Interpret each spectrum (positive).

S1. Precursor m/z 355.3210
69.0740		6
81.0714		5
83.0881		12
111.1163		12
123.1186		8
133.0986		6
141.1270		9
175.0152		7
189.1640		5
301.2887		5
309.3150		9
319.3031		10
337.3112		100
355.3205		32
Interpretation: Ion formula C22H43O3+; adduct and structure open. (p = 0.99). Observed at 1.3 min.
Annotated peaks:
- 111.1163 C8H15+
- 141.1270 C9H17O+
- 189.1640 C14H21+ (loss of C8H22O3)
- 301.2887 C22H37+ (loss of 3 H2O)
- 309.3150 C21H41O+ (loss of CH2O2)
- 337.3112 C22H41O2+ (loss of H2O)
- 355.3205 C22H43O3+ precursor

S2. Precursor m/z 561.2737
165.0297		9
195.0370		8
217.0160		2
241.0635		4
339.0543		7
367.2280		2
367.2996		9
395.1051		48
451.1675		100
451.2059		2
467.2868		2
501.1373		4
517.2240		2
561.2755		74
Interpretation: Not annotated. Observed at 1.5 min.

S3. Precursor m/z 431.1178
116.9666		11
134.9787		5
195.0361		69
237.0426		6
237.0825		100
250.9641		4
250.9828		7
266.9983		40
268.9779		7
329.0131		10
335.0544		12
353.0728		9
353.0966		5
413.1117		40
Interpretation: Unassigned. Observed at 1.7 min.

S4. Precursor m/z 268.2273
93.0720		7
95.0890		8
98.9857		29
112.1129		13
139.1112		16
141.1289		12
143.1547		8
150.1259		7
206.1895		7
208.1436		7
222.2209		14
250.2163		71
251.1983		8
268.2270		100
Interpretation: Ion formula C16H30NO2+; adduct and structure open. (p = 0.97). Observed at 1.2 min.
Annotated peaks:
- 112.1129 C7H14N+ (loss of C9H16O2)
- 139.1112 C9H15O+ (loss of C7H15NO)
- 250.2163 C16H28NO+ (loss of H2O)
- 268.2270 C16H30NO2+ precursor

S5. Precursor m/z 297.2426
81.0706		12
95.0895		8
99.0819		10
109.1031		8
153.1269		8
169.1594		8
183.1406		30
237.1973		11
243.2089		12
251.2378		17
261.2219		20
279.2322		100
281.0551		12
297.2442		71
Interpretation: Ion formula C18H33O3+; adduct and structure open. (p = 1.00). Observed at 0.9 min.
Annotated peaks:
- 81.0706 C6H9+
- 153.1269 C10H17O+ (loss of C8H16O2)
- 169.1594 C11H21O+ (loss of C7H12O2)
- 251.2378 C17H31O+ (loss of CH2O2)
- 261.2219 C18H29O+ (loss of 2 H2O)
- 279.2322 C18H31O2+ (loss of H2O)
- 297.2442 C18H33O3+ precursor

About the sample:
Species named by the depositors: Homo sapiens/Rattus norvegicus
Method: QTOF positive mode
Project: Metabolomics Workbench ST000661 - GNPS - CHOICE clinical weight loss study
